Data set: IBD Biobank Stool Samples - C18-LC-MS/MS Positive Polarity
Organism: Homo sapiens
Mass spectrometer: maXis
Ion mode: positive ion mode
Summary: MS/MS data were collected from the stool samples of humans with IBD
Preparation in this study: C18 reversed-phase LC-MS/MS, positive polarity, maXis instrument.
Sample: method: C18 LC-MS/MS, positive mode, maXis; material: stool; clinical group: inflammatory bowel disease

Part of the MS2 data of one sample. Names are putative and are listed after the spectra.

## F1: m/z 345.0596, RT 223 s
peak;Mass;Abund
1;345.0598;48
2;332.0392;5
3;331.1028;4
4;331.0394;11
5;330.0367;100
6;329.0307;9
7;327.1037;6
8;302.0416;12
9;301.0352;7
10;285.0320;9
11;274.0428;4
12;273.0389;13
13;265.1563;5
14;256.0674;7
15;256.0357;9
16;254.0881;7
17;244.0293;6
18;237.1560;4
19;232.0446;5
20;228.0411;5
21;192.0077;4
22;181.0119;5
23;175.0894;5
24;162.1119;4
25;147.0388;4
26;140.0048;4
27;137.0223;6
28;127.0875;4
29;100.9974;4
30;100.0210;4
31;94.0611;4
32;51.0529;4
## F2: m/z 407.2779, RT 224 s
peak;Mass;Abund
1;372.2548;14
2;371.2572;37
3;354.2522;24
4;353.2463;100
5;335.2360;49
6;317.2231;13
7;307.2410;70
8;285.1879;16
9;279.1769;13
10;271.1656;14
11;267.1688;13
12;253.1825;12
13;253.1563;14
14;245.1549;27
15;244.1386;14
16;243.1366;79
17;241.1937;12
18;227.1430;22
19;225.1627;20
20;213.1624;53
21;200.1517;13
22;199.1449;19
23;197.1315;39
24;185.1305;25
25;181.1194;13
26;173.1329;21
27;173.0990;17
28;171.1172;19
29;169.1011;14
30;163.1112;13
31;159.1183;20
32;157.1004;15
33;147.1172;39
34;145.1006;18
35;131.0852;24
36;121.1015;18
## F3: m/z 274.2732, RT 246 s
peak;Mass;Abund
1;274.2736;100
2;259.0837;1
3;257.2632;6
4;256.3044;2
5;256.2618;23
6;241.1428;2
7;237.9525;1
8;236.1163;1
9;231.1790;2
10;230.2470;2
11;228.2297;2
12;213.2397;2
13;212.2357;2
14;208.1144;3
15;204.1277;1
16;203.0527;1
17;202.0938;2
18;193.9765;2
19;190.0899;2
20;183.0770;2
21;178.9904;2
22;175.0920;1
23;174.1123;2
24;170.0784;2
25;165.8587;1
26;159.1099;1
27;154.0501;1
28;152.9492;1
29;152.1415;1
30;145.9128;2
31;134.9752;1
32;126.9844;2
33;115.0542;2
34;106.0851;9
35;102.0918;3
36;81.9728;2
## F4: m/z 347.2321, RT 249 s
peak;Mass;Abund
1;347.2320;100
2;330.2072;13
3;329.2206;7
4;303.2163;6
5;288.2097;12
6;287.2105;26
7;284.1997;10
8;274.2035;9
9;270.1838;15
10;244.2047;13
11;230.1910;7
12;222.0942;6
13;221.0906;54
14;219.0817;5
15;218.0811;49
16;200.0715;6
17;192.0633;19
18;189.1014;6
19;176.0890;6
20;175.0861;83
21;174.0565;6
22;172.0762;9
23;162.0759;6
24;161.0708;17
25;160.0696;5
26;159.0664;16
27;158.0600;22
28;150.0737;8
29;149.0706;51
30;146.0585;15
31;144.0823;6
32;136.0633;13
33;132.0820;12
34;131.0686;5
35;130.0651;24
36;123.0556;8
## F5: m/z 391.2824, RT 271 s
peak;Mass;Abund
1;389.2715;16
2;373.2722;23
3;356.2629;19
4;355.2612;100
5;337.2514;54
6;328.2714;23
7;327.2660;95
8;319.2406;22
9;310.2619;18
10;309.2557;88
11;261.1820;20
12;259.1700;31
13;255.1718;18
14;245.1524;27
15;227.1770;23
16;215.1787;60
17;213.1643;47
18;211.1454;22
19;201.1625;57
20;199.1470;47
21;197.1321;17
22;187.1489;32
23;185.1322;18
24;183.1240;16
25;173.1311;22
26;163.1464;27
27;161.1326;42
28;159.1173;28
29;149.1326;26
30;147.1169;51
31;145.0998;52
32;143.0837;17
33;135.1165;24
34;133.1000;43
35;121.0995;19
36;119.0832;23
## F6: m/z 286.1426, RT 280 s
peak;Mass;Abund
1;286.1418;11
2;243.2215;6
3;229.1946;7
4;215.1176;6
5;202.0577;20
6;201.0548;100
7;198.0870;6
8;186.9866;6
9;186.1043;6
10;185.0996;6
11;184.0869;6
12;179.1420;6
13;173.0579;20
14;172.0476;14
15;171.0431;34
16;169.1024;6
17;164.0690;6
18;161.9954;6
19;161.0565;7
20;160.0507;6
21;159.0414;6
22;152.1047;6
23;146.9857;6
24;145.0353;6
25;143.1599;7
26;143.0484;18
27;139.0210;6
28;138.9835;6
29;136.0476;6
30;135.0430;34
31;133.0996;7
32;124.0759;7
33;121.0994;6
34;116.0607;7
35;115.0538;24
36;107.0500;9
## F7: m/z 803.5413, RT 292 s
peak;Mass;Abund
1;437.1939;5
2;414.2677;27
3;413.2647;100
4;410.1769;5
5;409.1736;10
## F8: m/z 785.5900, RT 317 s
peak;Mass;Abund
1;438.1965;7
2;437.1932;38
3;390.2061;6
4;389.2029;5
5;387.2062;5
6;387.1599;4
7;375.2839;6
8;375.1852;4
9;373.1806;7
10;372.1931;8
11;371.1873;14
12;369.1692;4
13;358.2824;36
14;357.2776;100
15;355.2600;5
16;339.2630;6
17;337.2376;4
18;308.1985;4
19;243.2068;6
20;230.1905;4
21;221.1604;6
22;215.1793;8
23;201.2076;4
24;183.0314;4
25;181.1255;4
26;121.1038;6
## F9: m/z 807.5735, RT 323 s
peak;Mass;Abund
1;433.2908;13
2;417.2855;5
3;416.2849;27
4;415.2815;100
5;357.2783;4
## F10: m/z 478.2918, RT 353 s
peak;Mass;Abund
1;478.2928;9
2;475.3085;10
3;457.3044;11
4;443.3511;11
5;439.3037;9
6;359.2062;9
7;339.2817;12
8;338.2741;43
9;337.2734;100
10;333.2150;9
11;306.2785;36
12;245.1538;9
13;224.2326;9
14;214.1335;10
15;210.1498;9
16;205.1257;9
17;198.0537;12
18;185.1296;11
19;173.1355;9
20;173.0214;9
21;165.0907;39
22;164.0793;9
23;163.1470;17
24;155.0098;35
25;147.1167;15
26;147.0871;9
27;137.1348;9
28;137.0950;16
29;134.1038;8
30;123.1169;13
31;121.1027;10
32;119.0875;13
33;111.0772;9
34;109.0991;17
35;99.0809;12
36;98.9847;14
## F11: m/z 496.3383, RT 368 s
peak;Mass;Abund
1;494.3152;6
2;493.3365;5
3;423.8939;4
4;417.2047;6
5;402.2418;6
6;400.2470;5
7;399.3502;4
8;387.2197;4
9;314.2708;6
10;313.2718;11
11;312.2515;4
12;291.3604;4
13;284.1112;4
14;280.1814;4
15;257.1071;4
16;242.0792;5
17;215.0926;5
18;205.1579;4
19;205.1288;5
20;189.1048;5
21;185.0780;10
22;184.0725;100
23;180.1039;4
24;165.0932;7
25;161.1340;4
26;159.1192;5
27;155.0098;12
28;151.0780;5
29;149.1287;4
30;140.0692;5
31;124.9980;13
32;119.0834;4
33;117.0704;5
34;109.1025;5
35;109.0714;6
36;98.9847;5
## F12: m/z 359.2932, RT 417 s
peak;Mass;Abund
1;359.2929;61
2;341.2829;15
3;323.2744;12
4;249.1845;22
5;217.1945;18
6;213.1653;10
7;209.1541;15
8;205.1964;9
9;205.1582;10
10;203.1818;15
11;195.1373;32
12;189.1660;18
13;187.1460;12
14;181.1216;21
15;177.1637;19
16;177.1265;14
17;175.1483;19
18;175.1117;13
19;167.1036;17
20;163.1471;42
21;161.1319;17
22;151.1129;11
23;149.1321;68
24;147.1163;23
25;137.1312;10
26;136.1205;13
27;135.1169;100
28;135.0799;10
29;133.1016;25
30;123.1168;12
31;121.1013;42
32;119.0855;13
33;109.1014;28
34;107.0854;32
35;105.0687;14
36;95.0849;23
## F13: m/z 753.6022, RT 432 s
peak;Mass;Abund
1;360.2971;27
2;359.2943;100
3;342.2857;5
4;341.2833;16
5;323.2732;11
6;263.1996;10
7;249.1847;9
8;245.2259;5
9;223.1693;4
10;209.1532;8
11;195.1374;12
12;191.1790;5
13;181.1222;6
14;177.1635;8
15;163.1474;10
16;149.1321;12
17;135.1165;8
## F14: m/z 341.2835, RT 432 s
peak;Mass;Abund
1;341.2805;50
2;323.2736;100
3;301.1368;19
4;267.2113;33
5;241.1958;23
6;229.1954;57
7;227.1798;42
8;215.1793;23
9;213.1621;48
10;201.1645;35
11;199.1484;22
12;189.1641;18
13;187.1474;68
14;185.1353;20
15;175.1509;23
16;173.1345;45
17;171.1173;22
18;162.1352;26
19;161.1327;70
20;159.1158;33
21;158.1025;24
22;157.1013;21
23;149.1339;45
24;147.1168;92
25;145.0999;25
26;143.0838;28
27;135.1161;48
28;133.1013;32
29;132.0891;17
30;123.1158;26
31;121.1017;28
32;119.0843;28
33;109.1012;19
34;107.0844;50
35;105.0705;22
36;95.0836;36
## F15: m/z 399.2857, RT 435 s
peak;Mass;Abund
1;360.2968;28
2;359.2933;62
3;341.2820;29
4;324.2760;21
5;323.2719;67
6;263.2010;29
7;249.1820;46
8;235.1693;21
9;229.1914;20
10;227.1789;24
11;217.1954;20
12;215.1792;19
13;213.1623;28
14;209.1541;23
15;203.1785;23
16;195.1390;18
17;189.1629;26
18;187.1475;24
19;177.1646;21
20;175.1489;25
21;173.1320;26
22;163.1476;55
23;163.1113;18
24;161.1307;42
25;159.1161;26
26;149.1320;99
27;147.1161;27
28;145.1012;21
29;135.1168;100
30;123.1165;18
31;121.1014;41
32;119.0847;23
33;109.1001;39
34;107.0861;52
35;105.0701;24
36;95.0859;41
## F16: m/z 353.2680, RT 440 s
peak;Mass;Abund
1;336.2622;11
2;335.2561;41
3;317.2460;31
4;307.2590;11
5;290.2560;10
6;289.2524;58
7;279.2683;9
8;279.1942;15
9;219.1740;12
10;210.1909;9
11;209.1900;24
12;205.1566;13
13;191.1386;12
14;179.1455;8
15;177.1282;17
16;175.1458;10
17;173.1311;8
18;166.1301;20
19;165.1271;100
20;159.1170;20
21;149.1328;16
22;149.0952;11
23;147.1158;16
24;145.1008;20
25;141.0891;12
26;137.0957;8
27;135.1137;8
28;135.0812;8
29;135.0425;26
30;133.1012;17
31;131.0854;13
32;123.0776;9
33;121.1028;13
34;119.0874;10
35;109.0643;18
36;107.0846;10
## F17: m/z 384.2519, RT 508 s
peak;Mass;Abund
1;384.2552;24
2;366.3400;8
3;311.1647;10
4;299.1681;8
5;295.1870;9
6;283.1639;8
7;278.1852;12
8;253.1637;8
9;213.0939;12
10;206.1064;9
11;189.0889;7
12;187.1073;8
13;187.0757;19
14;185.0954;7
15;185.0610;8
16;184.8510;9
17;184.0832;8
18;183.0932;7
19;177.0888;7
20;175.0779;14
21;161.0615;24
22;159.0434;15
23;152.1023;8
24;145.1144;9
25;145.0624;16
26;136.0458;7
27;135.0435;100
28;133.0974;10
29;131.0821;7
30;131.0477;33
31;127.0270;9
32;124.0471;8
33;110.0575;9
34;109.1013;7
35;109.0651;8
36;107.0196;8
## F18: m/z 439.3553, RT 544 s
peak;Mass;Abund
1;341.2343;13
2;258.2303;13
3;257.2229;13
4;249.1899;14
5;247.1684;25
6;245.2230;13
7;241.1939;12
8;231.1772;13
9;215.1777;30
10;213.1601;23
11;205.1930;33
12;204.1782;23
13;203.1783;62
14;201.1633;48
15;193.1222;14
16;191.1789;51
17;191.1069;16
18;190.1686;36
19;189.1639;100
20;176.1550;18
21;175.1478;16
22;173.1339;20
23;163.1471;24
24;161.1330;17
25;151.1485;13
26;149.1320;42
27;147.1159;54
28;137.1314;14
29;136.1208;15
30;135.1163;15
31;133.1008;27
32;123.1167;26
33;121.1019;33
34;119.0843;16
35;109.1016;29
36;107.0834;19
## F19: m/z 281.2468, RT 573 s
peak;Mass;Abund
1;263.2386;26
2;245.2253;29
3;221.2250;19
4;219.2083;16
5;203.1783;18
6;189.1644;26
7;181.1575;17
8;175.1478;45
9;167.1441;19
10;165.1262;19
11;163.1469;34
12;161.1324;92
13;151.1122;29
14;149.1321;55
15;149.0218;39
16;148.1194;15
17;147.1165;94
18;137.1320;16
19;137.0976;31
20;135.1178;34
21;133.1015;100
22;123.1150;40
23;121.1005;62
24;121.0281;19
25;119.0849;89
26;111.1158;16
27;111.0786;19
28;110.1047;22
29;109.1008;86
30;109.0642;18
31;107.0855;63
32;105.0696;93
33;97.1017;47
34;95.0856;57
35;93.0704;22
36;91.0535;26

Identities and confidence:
F1 (345.0596): Likely formula C17H12O8 ([M+H]+, ion C17H13O8+).
Peaks: 345.0598 = C17H13O8+ precursor; 330.0367 = C16H10O8+•; 329.0307 = C16H9O8+ (loss of CH4); 302.0416 = C15H10O7+•; 301.0352 = C15H9O7+ (loss of C2H4O); 273.0389 = C14H9O6+ (loss of C3H4O2); 181.0119 = C8H5O5+ (loss of C9H8O3); 137.0223 = C7H5O3+
Ranked candidates for C17H12O8 [M+H]+: COc1cc2c(=O)oc3c(OC)c(O)cc4c(=O)oc(c1OC)c2c34 0.07; COc1c(-c2ccc(O)c(O)c2)oc2c3oc(c3O)c(OC)c2c1=O 0.04; 5,3',4'-Trihydroxy-3-methoxy-6,7-methylenedioxyflavone, COc1c(-c2ccc(O)c(O)c2)oc2cc3c(c(O)c2c1=O)OCO3 0.04; something else 0.85
F2 (407.2779): [M+H]+ of C24H38O5. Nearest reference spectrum 3-alpha-7-beta-12-keto, CC(CCC(=O)O)C1CCC2C3C(O)CC4CC(O)CCC4(C)C3CC(=O)C12C; the fit is partial, so an isomer is as likely.
Peaks: 371.2572 = C24H35O3+ (loss of 2 H2O); 353.2463 = C24H33O2+ (loss of 3 H2O); 335.2360 = C24H31O+ (loss of H8O4); 307.2410 = C23H31+ (loss of CH8O5); 245.1549 = C16H21O2+ (loss of C8H18O3); 213.1624 = C16H21+ (loss of C8H18O5); 197.1315 = C15H17+; 171.1172 = C13H15+; 169.1011 = C13H13+; 163.1112 = C11H15O+; 157.1004 = C12H13+; 147.1172 = C11H15+; 145.1006 = C11H13+; 131.0852 = C10H11+; 121.1015 = C9H13+
F3 (274.2732): Likely formula C16H35NO2 ([M+H]+, ion C16H36NO2+).
Peaks: 274.2736 = C16H36NO2+ precursor; 256.2618 = C16H34NO+ (loss of H2O); 230.2470 = C14H32NO+ (loss of C2H4O); 212.2357 = C14H30N+ (loss of C2H6O2); 106.0851 = C4H12NO2+ (loss of C12H24); 102.0918 = C5H12NO+ (loss of C11H24O)
Ranked candidates: Palmitic acid, CCCCCCCCCCCCCCCC(=O)O as [M+NH4]+ 0.12; Lauryldiethanolamine, CCCCCCCCCCCCN(CCO)CCO as [M+H]+ 0.05; something else 0.83
F4 (347.2321): Likely formula C20H30N2O3 ([M+H]+, ion C20H31N2O3+).
Peaks: 347.2320 = C20H31N2O3+ precursor; 330.2072 = C20H28NO3+ (loss of NH3); 329.2206 = C20H29N2O2+ (loss of H2O); 288.2097 = C19H28O2+•; 287.2105 = C18H27N2O+ (loss of C2H4O2); 284.1997 = C19H26NO+ (loss of CH5NO2); 274.2035 = C17H26N2O+•; 270.1838 = C18H24NO+ (loss of C2H7NO2); 244.2047 = C17H26N+ (loss of C3H5NO3); 230.1910 = C16H24N+ (loss of C4H7NO3); 221.0906 = C11H13N2O3+ (loss of C9H18); 218.0811 = C12H12NO3+ (loss of C8H19N); 189.1014 = C11H13N2O+ (loss of C9H18O2); 175.0861 = C10H11N2O+ (loss of C10H20O2); 172.0762 = C11H10NO+ (loss of C9H21NO2); 161.0708 = C9H9N2O+ (loss of C11H22O2); 159.0664 = C10H9NO+•; 158.0600 = C10H8NO+ (loss of C10H23NO2); 149.0706 = C8H9N2O+ (loss of C12H22O2); 146.0585 = C9H8NO+; 136.0633 = C7H8N2O+•; 130.0651 = C9H8N+; 123.0556 = C6H7N2O+
F5 (391.2824): Putatively 12-Ketolithocholic acid (C24H38O4, [M+H]+): CC(CCC(=O)O)C1CCC2C3CCC4CC(O)CCC4(C)C3CC(=O)C12C.
Peaks: 373.2722 = C24H37O3+ (loss of H2O); 355.2612 = C24H35O2+ (loss of 2 H2O); 337.2514 = C24H33O+ (loss of 3 H2O); 327.2660 = C23H35O+ (loss of CH2O2 + H2O); 319.2406 = C24H31+ (loss of H8O4); 309.2557 = C23H33+ (loss of CH6O4); 259.1700 = C17H23O2+ (loss of C7H16O2); 245.1524 = C16H21O2+ (loss of C8H18O2); 215.1787 = C16H23+ (loss of C8H16O4); 213.1643 = C16H21+ (loss of C8H18O4); 201.1625 = C15H21+ (loss of C9H18O4); 199.1470 = C15H19+ (loss of C9H20O4); 187.1489 = C14H19+; 185.1322 = C14H17+; 173.1311 = C13H17+; 161.1326 = C12H17+; 159.1173 = C12H15+; 149.1326 = C11H17+; 147.1169 = C11H15+; 145.0998 = C11H13+; 135.1165 = C10H15+; 133.1000 = C10H13+
F6 (286.1426): Composition C17H20NO3+; not identified further. Likely class: Benzodioxoles.
Peaks: 286.1418 = C17H20NO3+ precursor; 201.0548 = C12H9O3+ (loss of C5H11N); 171.0431 = C11H7O2+ (loss of C6H13NO); 143.0484 = C10H7O+ (loss of C7H13NO2); 135.0430 = C8H7O2+ (loss of C9H13NO); 124.0759 = C7H10NO+ (loss of C10H10O2); 115.0538 = C9H7+ (loss of C8H13NO3); 107.0500 = C7H7O+ (loss of C10H13NO2)
F7 (803.5413): Composition C48H76NaO8+; not identified further. Likely class: Steroids and steroid derivatives.
F8 (785.5900): Composition C48H81O8+; not identified further.
Peaks: 373.1806 = C25H25O3+; 371.1873 = C22H27O5+; 369.1692 = C22H25O5+; 357.2776 = C24H37O2+; 355.2600 = C24H35O2+; 337.2376 = C20H33O4+; 215.1793 = C16H23+
F9 (807.5735): Composition C48H80NaO8+; not identified further. Likely class: Steroids and steroid derivatives.
F10 (478.2918): lysophosphatidylethanolamine; LPE 18:2; C23H44NO7P; [M+H]+.
Peaks: 478.2928 = C23H45NO7P+ precursor; 337.2734 = C21H37O3+ (loss of C2H8NO4P); 306.2785 = C20H36NO+ (loss of C3H9O6P); 245.1538 = C16H21O2+; 210.1498 = C12H20NO2+; 173.0214 = C3H10O6P+; 165.0907 = C10H13O2+; 163.1470 = C12H19+; 155.0098 = C3H8O5P+; 147.1167 = C11H15+; 137.0950 = C9H13O+; 123.1169 = C9H15+; 99.0809 = C6H11O+; 98.9847 = H4O4P+
F11 (496.3383): Composition C24H51NO7P+; not identified further.
Peaks: 400.2470 = C17H39NO7P+ (loss of C7H12); 314.2708 = C18H36NO3+ (loss of C6H15O4P); 313.2718 = C19H37O3+ (loss of C5H14NO4P); 312.2515 = C18H34NO3+ (loss of C6H17O4P); 205.1579 = C14H21O+; 184.0725 = C5H15NO4P+; 155.0098 = C3H8O5P+; 140.0692 = C7H10NO2+; 117.0704 = C9H9+; 98.9847 = H4O4P+
F12 (359.2932): Lithocholic acid, C24H40O3, [M+H-H2O]+, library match (level 2). SMILES CC(CCC(=O)O)C1CCC2C3CCC4CC(O)CCC4(C)C3CCC12C.
Peaks: 359.2929 = C24H39O2+ precursor; 341.2829 = C24H37O+ (loss of H2O); 323.2744 = C24H35+ (loss of 2 H2O); 249.1845 = C16H25O2+ (loss of C8H14); 217.1945 = C16H25+ (loss of C8H14O2); 209.1541 = C13H21O2+ (loss of C11H18); 205.1582 = C14H21O+ (loss of C10H18O); 195.1373 = C12H19O2+ (loss of C12H20); 181.1216 = C11H17O2+ (loss of C13H22); 177.1637 = C13H21+ (loss of C11H18O2); 177.1265 = C12H17O+ (loss of C12H22O); 175.1483 = C13H19+ (loss of C11H20O2); 163.1471 = C12H19+ (loss of C12H20O2); 161.1319 = C12H17+ (loss of C12H22O2); 149.1321 = C11H17+; 147.1163 = C11H15+; 137.1312 = C10H17+; 135.1169 = C10H15+; 135.0799 = C9H11O+; 133.1016 = C10H13+; 123.1168 = C9H15+; 121.1013 = C9H13+; 119.0855 = C9H11+; 109.1014 = C8H13+; 107.0854 = C8H11+; 105.0687 = C8H9+; 95.0849 = C7H11+
F13 (753.6022): Composition C48H81O6+; not identified further.
Peaks: 359.2943 = C24H39O2+; 341.2833 = C24H37O+; 323.2732 = C24H35+; 263.1996 = C17H27O2+; 249.1847 = C16H25O2+; 245.2259 = C18H29+; 223.1693 = C14H23O2+; 209.1532 = C13H21O2+; 195.1374 = C12H19O2+; 191.1790 = C14H23+; 181.1222 = C11H17O2+; 177.1635 = C13H21+; 163.1474 = C12H19+; 149.1321 = C11H17+; 135.1165 = C10H15+
F14 (341.2835): Composition C24H37O+; not identified further. Possibly an in-source product of F13.
Peaks: 341.2805 = C24H37O+ precursor; 323.2736 = C24H35+ (loss of H2O); 267.2113 = C20H27+ (loss of C4H10O); 241.1958 = C18H25+ (loss of C6H12O); 229.1954 = C17H25+ (loss of C7H12O); 227.1798 = C17H23+ (loss of C7H14O); 215.1793 = C16H23+ (loss of C8H14O); 213.1621 = C16H21+ (loss of C8H16O); 201.1645 = C15H21+ (loss of C9H16O); 199.1484 = C15H19+ (loss of C9H18O); 189.1641 = C14H21+ (loss of C10H16O); 187.1474 = C14H19+ (loss of C10H18O); 171.1173 = C13H15+ (loss of C11H22O); 161.1327 = C12H17+ (loss of C12H20O); 159.1158 = C12H15+ (loss of C12H22O); 157.1013 = C12H13+ (loss of C12H24O); 147.1168 = C11H15+ (loss of C13H22O); 145.0999 = C11H13+ (loss of C13H24O); 135.1161 = C10H15+; 133.1013 = C10H13+; 123.1158 = C9H15+; 121.1017 = C9H13+; 119.0843 = C9H11+; 109.1012 = C8H13+; 107.0844 = C8H11+; 105.0705 = C8H9+
F15 (399.2857): Lithocholic acid, C24H40O3, [M+Na]+, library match (level 2). SMILES CC(CCC(=O)O)C1CCC2C3CCC4CC(O)CCC4(C)C3CCC12C.
Peaks: 263.2010 = C17H27O2+ (loss of C7H13NaO); 249.1820 = C14H26NaO2+ (loss of C10H14O); 235.1693 = C15H23O2+ (loss of C9H17NaO); 227.1789 = C17H23+ (loss of C7H17NaO3); 217.1954 = C16H25+ (loss of C8H15NaO3); 215.1792 = C16H23+ (loss of C8H17NaO3); 209.1541 = C13H21O2+ (loss of C11H19NaO); 203.1785 = C15H23+ (loss of C9H17NaO3); 195.1390 = C12H19O2+; 189.1629 = C14H21+; 187.1475 = C14H19+; 177.1646 = C13H21+; 175.1489 = C13H19+; 173.1320 = C13H17+; 163.1476 = C12H19+; 163.1113 = C11H15O+; 159.1161 = C12H15+; 149.1320 = C11H17+; 147.1161 = C11H15+; 145.1012 = C11H13+; 135.1168 = C10H15+; 123.1165 = C9H15+; 121.1014 = C9H13+; 119.0847 = C9H11+; 109.1001 = C8H13+; 107.0861 = C8H11+; 95.0859 = C7H11+
F16 (353.2680): Ion C21H37O4+; neutral C21H36O4, RDBE 4; structure open.
Peaks: 335.2561 = C21H35O3+ (loss of H2O); 317.2460 = C21H33O2+ (loss of 2 H2O); 289.2524 = C20H33O+ (loss of CH2O2 + H2O); 279.2683 = C19H35O+ (loss of C2H2O3); 279.1942 = C17H27O3+ (loss of C4H10O); 219.1740 = C15H23O+ (loss of C6H14O3); 209.1900 = C14H25O+ (loss of C7H12O3); 177.1282 = C12H17O+ (loss of C9H20O3); 173.1311 = C13H17+ (loss of C8H20O4); 165.1271 = C11H17O+ (loss of C10H20O3); 159.1170 = C12H15+ (loss of C9H22O4); 149.1328 = C11H17+; 149.0952 = C10H13O+; 147.1158 = C11H15+; 145.1008 = C11H13+; 137.0957 = C9H13O+; 135.0812 = C9H11O+; 133.1012 = C10H13+; 131.0854 = C10H11+; 109.0643 = C7H9O+; 107.0846 = C8H11+
F17 (384.2519): Composition C24H34NO3+; not identified further.
Peaks: 384.2552 = C24H34NO3+ precursor; 311.1647 = C20H23O3+ (loss of C4H11N); 278.1852 = C17H26O3+•; 187.0757 = C12H11O2+ (loss of C12H23NO); 185.0954 = C13H13O+ (loss of C11H21NO2); 159.0434 = C10H7O2+; 135.0435 = C8H7O2+; 131.0477 = C9H7O+; 109.1013 = C8H13+; 109.0651 = C7H9O+
F18 (439.3553): Composition C30H47O2+; not identified further.
Peaks: 247.1684 = C16H23O2+ (loss of C14H24); 241.1939 = C18H25+ (loss of C12H22O2); 215.1777 = C16H23+; 203.1783 = C15H23+; 201.1633 = C15H21+; 193.1222 = C12H17O2+; 191.1789 = C14H23+; 191.1069 = C12H15O2+; 189.1639 = C14H21+; 176.1550 = C13H20+•; 175.1478 = C13H19+; 163.1471 = C12H19+; 161.1330 = C12H17+; 151.1485 = C11H19+; 149.1320 = C11H17+; 147.1159 = C11H15+; 137.1314 = C10H17+; 135.1163 = C10H15+; 133.1008 = C10H13+; 123.1167 = C9H15+; 121.1019 = C9H13+; 119.0843 = C9H11+; 109.1016 = C8H13+
F19 (281.2468): Composition C18H33O2+; not identified further.
Peaks: 245.2253 = C18H29+ (loss of 2 H2O); 221.2250 = C16H29+ (loss of C2H4O2); 203.1783 = C15H23+ (loss of C3H10O2); 181.1575 = C12H21O+ (loss of C6H12O); 165.1262 = C11H17O+ (loss of C7H16O); 163.1469 = C12H19+ (loss of C6H14O2); 151.1122 = C10H15O+ (loss of C8H18O); 149.1321 = C11H17+ (loss of C7H16O2); 147.1165 = C11H15+ (loss of C7H18O2); 137.1320 = C10H17+ (loss of C8H16O2); 135.1178 = C10H15+ (loss of C8H18O2); 133.1015 = C10H13+ (loss of C8H20O2); 121.1005 = C9H13+ (loss of C9H20O2); 119.0849 = C9H11+ (loss of C9H22O2); 111.1158 = C8H15+ (loss of C10H18O2); 109.1008 = C8H13+ (loss of C10H20O2); 109.0642 = C7H9O+ (loss of C11H24O); 107.0855 = C8H11+ (loss of C10H22O2); 105.0696 = C8H9+ (loss of C10H24O2); 97.1017 = C7H13+ (loss of C11H20O2); 95.0856 = C7H11+ (loss of C11H22O2); 93.0704 = C7H9+ (loss of C11H24O2); 91.0535 = C7H7+ (loss of C11H26O2)
